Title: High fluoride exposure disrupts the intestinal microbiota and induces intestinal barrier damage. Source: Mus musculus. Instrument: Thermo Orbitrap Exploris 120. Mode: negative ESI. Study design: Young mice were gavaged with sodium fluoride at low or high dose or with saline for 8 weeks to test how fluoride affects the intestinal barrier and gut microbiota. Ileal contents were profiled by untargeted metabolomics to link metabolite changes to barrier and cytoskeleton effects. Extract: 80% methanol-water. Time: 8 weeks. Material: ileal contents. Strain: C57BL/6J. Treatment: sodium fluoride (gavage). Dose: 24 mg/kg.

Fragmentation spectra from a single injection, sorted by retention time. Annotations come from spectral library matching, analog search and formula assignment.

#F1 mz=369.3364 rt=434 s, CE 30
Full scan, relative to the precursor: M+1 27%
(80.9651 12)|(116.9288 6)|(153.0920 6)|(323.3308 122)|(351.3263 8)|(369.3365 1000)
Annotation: The ion is C23H45O3-.
Annotated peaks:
  153.0920 = C9H13O2-
  323.3308 = C22H43O- (CH2O2 lost)
  351.3263 = C23H43O2- (H2O lost)
  369.3365 = precursor

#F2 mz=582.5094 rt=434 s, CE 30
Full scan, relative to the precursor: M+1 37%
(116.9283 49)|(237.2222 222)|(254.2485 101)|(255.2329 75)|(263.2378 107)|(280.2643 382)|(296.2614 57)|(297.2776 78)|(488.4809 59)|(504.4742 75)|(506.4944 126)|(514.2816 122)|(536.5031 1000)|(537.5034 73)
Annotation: The ion is C35H68NO5-. Class: Sphingolipids.
Annotated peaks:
  237.2222 = C16H29O-
  254.2485 = C16H32NO-
  255.2329 = C16H31O2-
  263.2378 = C18H31O-
  280.2643 = C18H34NO-
  506.4944 = C33H64NO2- (C2H4O3 lost)
  536.5031 = C34H66NO3- (CH2O2 lost)

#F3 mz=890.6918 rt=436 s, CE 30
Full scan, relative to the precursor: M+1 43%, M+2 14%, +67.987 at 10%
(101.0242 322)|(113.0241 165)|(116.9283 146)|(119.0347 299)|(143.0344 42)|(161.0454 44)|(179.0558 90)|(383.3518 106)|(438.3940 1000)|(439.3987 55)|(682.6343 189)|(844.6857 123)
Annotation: The ion is C49H96NO12-.
Annotated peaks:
  101.0242 = C4H5O3-
  113.0241 = C5H5O3-
  119.0347 = C4H7O4-
  143.0344 = C6H7O4-
  161.0454 = C6H9O5-
  179.0558 = C6H11O6-
  383.3518 = C24H47O3-
  438.3940 = C27H52NO3-
  682.6343 = C42H84NO5-
  844.6857 = C48H94NO10- (CH2O2 lost)

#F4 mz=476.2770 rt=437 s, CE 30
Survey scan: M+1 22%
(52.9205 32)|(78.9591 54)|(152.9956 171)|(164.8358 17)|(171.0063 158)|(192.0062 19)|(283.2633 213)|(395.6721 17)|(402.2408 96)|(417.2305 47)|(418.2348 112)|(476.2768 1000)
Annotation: The ion is C23H43NO7P-. Class: Glycerophospholipids.
Annotated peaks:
  78.9591 = O3P-
  152.9956 = C3H6O5P-
  171.0063 = C3H8O6P-
  192.0062 = C5H7NO5P-
  283.2633 = C18H35O2- (C5H8NO5P lost)
  402.2408 = C20H37NO5P- (C3H6O2 lost)
  418.2348 = C20H37NO6P- (C3H6O lost)
  476.2768 = precursor

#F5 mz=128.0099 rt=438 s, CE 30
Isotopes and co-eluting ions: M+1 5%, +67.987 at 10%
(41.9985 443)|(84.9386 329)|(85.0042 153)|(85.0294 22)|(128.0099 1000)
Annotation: The ion is C3H2N3O3-.
Annotated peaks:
  41.9985 = CNO- (C2H2N2O2 lost)
  85.0042 = C2HN2O2- (HNCO lost)
  128.0099 = precursor

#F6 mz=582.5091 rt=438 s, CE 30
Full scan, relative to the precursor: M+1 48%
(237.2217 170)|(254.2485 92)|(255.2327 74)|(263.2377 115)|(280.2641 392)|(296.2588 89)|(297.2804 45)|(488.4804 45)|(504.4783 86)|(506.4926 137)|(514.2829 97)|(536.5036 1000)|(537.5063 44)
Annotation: The ion is C35H68NO5-. Class: Sphingolipids.
Annotated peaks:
  237.2217 = C16H29O-
  254.2485 = C16H32NO-
  255.2327 = C16H31O2-
  263.2377 = C18H31O-
  280.2641 = C18H34NO-
  296.2588 = C18H34NO2-
  504.4783 = C33H62NO2- (C2H6O3 lost)
  506.4926 = C33H64NO2- (C2H4O3 lost)
  536.5036 = C34H66NO3- (CH2O2 lost)

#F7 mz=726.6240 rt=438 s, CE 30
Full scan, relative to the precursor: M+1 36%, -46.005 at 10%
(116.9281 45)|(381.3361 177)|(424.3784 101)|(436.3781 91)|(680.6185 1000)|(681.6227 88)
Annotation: The ion is C43H84NO7-. Class: Sphingolipids.
Annotated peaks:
  381.3361 = C24H45O3-
  424.3784 = C26H50NO3-
  436.3781 = C27H50NO3-
  680.6185 = C42H82NO5- (CH2O2 lost)

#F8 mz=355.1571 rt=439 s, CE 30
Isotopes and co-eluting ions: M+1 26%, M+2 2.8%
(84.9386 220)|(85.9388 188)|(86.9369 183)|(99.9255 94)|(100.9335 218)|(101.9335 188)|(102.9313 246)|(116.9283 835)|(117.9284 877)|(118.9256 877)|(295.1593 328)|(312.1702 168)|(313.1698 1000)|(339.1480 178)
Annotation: No annotation.

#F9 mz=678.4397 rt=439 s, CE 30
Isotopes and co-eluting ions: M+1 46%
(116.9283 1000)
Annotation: Not annotated.

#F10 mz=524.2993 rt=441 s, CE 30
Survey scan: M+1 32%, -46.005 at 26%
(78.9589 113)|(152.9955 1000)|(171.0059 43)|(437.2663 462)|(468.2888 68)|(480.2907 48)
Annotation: C24H48NO9P, seen as [M-H]-: LPS 18:0.
Annotated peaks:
  78.9589 = O3P-
  152.9955 = C3H6O5P-
  171.0059 = C3H8O6P-
  437.2663 = C21H42O7P- (C3H5NO2 lost)

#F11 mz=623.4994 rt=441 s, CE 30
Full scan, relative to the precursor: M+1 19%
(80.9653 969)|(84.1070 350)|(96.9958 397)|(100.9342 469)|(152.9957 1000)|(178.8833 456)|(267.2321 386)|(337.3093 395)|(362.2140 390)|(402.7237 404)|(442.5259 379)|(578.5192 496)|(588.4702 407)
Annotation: Not annotated.

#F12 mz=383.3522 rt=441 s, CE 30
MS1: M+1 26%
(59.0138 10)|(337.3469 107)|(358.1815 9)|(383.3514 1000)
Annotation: The ion is C24H47O3-. Class: Fatty Acyls.
Annotated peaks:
  59.0138 = C2H3O2-
  337.3469 = C23H45O- (CH2O2 lost)
  383.3514 = precursor
